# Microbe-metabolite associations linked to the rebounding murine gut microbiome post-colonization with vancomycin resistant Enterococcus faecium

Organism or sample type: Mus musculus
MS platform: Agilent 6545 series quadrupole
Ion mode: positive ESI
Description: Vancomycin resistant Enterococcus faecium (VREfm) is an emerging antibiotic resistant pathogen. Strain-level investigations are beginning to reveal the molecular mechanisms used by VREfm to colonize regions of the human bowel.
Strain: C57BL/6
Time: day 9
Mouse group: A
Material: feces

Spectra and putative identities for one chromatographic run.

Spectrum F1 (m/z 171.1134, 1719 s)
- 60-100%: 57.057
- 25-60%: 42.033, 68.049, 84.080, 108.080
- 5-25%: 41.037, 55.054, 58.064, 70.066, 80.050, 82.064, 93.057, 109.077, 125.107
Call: Ion C8H15N2O2+, likely [M+H]+ of C8H14N2O2; structure open.
Peaks: 125.107: C7H13N2+ loss of CH2O2; 109.077: C6H9N2+ loss of C2H6O2; 108.080: C7H10N+ loss of CH5NO2; 93.057: C6H7N+•; 84.080: C5H10N+ loss of C3H5NO2; 82.064: C5H8N+ loss of C3H7NO2; 80.050: C5H6N+ loss of C3H9NO2; 70.066: C4H8N+ loss of C4H7NO2; 68.049: C4H6N+ loss of C4H9NO2; 58.064: C3H8N+ loss of C5H7NO2; 55.054: C4H7+ loss of C4H8N2O2; 42.033: C2H4N+ loss of C6H11NO2

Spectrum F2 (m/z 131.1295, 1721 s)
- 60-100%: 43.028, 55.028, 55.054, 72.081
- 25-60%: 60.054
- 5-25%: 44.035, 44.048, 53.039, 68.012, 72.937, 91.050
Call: [M+H]+, C5H14N4, N=C(N)NCCCCN, Agmatine [level 2]. (Organic nitrogen compounds / Organonitrogen compounds).
Peaks: 72.081: C4H10N+ from *CCCCN; 55.028: C2H3N2+ loss of C3H12N2

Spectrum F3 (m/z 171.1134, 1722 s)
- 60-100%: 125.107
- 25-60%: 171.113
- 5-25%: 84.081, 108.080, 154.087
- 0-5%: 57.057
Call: Ion C8H15N2O2+, likely [M+H]+ of C8H14N2O2; structure open. Likely class: Carboxylic acids and derivatives.
Peaks: 171.113: C8H15N2O2+ precursor; 154.087: C8H12NO2+ loss of NH3; 125.107: C7H13N2+ loss of CH2O2; 108.080: C7H10N+ loss of CH5NO2; 84.081: C5H10N+ loss of C3H5NO2

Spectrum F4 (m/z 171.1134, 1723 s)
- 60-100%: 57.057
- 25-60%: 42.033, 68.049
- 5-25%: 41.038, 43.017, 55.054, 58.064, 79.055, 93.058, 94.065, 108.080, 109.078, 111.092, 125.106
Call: The ion is C8H15N2O2+.
Peaks: 125.106: C7H13N2+ loss of CH2O2; 111.092: C6H11N2+ loss of C2H4O2; 108.080: C7H10N+ loss of CH5NO2; 94.065: C6H8N+ loss of C2H7NO2; 79.055: C6H7+ loss of C2H8N2O2; 68.049: C4H6N+ loss of C4H9NO2; 58.064: C3H8N+ loss of C5H7NO2; 55.054: C4H7+ loss of C4H8N2O2; 43.017: C2H3O+ loss of C6H12N2O; 42.033: C2H4N+ loss of C6H11NO2; 41.038: C3H5+ loss of C5H10N2O2

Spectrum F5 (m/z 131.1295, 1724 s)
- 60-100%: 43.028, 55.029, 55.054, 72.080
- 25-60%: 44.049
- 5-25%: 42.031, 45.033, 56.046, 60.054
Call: Level 2: Agmatine | C5H14N4 | [M+H]+ | C(CN)CCNC(=N)N Stereochemistry is not determined.
Peaks: 72.080: C4H10N+ from *CCCCN; 55.029: C2H3N2+ loss of C3H12N2; 44.049: C2H6N+ loss of C3H9N3

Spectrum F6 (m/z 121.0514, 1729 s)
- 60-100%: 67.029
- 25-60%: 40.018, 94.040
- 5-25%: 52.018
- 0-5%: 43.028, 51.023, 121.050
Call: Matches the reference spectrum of Purine. Formula C5H4N4, ion [M+H]+, structure c12ncncc1nc[nH]2. Compound class: Organoheterocyclic compounds > Imidazopyrimidines.
Peaks: 121.050: C5H5N4+ precursor; 94.040: C4H4N3+ loss of HCN; 67.029: C3H3N2+ loss of C2H2N2; 52.018: C3H2N+ loss of C2H3N3; 40.018: C2H2N+ loss of C3H3N3

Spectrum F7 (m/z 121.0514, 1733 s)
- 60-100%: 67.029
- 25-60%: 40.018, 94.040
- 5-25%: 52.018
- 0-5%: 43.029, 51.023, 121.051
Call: [M+H]+ of Purine (C5H4N4); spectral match. c1ncc2nc[nH]c2n1 No standard was run, so an isomer is possible. (Organoheterocyclic compounds > Imidazopyrimidines).
Peaks: 121.051: C5H5N4+ precursor; 94.040: C4H4N3+ loss of HCN; 67.029: C3H3N2+ loss of C2H2N2; 52.018: C3H2N+ loss of C2H3N3; 40.018: C2H2N+ loss of C3H3N3

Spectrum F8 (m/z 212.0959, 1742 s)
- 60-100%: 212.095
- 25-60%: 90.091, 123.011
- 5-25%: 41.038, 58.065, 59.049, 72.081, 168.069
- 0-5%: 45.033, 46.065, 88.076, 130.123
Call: The ion is C7H18NO4S+. Likely class: Organic sulfonic acids and derivatives.
Peaks: 212.095: C7H18NO4S+ precursor; 168.069: C5H14NO3S+ loss of C2H4O; 123.011: C3H7O3S+ loss of C4H11NO; 90.091: C4H12NO+ loss of C3H6O3S; 88.076: C4H10NO+ loss of C3H8O3S; 72.081: C4H10N+ loss of C3H8O4S; 59.049: C3H7O+ loss of C4H11NO3S; 58.065: C3H8N+ loss of C4H10O4S; 46.065: C2H8N+ loss of C5H10O4S; 45.033: C2H5O+ loss of C5H13NO3S; 41.038: C3H5+ loss of C4H13NO4S

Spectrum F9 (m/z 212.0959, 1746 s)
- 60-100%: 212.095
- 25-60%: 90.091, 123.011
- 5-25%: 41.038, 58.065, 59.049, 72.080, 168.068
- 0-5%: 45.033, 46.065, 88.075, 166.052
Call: The ion is C7H18NO4S+. Likely class: Organic sulfonic acids and derivatives.
Peaks: 212.095: C7H18NO4S+ precursor; 168.068: C5H14NO3S+ loss of C2H4O; 123.011: C3H7O3S+ loss of C4H11NO; 90.091: C4H12NO+ loss of C3H6O3S; 88.075: C4H10NO+ loss of C3H8O3S; 72.080: C4H10N+ loss of C3H8O4S; 59.049: C3H7O+ loss of C4H11NO3S; 58.065: C3H8N+ loss of C4H10O4S; 46.065: C2H8N+ loss of C5H10O4S; 45.033: C2H5O+ loss of C5H13NO3S; 41.038: C3H5+ loss of C4H13NO4S

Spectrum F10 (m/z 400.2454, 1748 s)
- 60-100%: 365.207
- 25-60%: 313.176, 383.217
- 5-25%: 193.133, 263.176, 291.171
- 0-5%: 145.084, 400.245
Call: Ion C19H34N3O6+, likely [M+NH4]+ of C19H30N2O6; structure open.
Peaks: 400.245: C19H34N3O6+ precursor; 383.217: C19H31N2O6+ loss of NH3; 365.207: C19H29N2O5+ loss of H2O + NH3; 313.176: C15H25N2O5+ loss of C4H9NO; 193.133: C11H17N2O+

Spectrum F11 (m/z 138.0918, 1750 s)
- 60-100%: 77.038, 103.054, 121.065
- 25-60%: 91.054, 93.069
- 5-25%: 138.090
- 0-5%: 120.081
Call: [M+H]+, C8H11NO, NCCc1ccc(O)cc1, Tyramine [level 2]. Belongs to Benzenoids / Benzene and substituted derivatives.
Peaks: 138.090: C8H12NO+ precursor; 121.065: C8H9O+ loss of NH3; 103.054: C8H7+ loss of H2O + NH3; 93.069: C7H9+ loss of CH3NO; 91.054: C7H7+ benzyl/tropylium; 77.038: C6H5+ phenyl

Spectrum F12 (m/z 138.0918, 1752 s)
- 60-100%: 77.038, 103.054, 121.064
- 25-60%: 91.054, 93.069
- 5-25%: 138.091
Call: Putatively Tyramine (C8H11NO, [M+H]+): c1cc(O)ccc1CCN.
Peaks: 138.091: C8H12NO+ precursor; 121.064: C8H9O+ loss of NH3; 103.054: C8H7+ loss of H2O + NH3; 93.069: C7H9+ loss of CH3NO; 91.054: C7H7+ benzyl/tropylium; 77.038: C6H5+ phenyl

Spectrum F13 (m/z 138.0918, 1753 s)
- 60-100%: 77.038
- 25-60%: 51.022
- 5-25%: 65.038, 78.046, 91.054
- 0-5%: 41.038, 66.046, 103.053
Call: The ion is C8H12NO+. Likely class: Benzene and substituted derivatives.
Peaks: 103.053: C8H7+ loss of H2O + NH3; 91.054: C7H7+ loss of CH5NO; 77.038: C6H5+ loss of C2H7NO; 65.038: C5H5+ loss of C3H7NO; 51.022: C4H3+ loss of C4H9NO

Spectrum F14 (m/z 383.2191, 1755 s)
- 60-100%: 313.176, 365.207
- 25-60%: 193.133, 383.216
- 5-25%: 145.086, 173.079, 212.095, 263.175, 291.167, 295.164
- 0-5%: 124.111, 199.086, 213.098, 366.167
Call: Ion C19H31N2O6+, likely [M+H]+ of C19H30N2O6; structure open. Likely class: Carboxylic acids and derivatives.
Peaks: 383.216: C19H31N2O6+ precursor; 365.207: C19H29N2O5+ loss of H2O; 313.176: C15H25N2O5+ loss of C4H6O; 295.164: C15H23N2O4+ loss of C4H8O2; 263.175: C15H23N2O2+ loss of C4H8O4; 193.133: C11H17N2O+ loss of C8H14O5; 145.086: C7H13O3+; 124.111: C8H14N+

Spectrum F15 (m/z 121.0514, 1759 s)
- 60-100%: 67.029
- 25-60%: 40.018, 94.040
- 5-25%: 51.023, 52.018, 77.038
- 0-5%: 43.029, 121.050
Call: Purine, C5H4N4, [M+H]+, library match (level 2). SMILES c1ncc2nc[nH]c2n1.
Peaks: 121.050: C5H5N4+ precursor; 94.040: C4H4N3+ loss of HCN; 67.029: C3H3N2+ loss of C2H2N2; 52.018: C3H2N+ loss of C2H3N3; 40.018: C2H2N+ loss of C3H3N3

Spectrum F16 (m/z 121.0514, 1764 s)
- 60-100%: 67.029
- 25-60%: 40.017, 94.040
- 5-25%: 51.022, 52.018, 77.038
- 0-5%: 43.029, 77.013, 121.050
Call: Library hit: Purine; C5H4N4; [M+H]+; c1ncc2nc[nH]c2n1. Regioisomers cannot be ruled out by MS2. Belongs to Organoheterocyclic compounds / Imidazopyrimidines.
Peaks: 121.050: C5H5N4+ precursor; 94.040: C4H4N3+ loss of HCN; 67.029: C3H3N2+ loss of C2H2N2; 52.018: C3H2N+ loss of C2H3N3; 40.017: C2H2N+ loss of C3H3N3

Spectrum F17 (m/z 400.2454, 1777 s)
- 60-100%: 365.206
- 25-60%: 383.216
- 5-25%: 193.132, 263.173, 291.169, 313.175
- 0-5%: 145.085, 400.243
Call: Ion C19H34N3O6+, likely [M+NH4]+ of C19H30N2O6; structure open.
Peaks: 400.243: C19H34N3O6+ precursor; 383.216: C19H31N2O6+ loss of NH3; 365.206: C19H29N2O5+ loss of H2O + NH3; 313.175: C15H25N2O5+ loss of C4H9NO; 291.169: C16H23N2O3+ loss of C3H11NO3; 193.132: C11H17N2O+; 145.085: C7H13O3+

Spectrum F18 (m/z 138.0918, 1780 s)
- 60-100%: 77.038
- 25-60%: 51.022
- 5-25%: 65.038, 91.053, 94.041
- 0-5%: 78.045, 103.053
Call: The ion is C8H12NO+. Likely class: Benzene and substituted derivatives.
Peaks: 103.053: C8H7+ loss of H2O + NH3; 91.053: C7H7+ loss of CH5NO; 77.038: C6H5+ loss of C2H7NO; 65.038: C5H5+ loss of C3H7NO; 51.022: C4H3+ loss of C4H9NO

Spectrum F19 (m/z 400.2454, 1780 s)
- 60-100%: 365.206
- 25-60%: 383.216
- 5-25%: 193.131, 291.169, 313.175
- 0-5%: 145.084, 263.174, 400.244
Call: Ion C19H34N3O6+, likely [M+NH4]+ of C19H30N2O6; structure open.
Peaks: 400.244: C19H34N3O6+ precursor; 383.216: C19H31N2O6+ loss of NH3; 365.206: C19H29N2O5+ loss of H2O + NH3; 313.175: C15H25N2O5+ loss of C4H9NO

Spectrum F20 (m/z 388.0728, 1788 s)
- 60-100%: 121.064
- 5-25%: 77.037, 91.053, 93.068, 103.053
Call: No annotation.
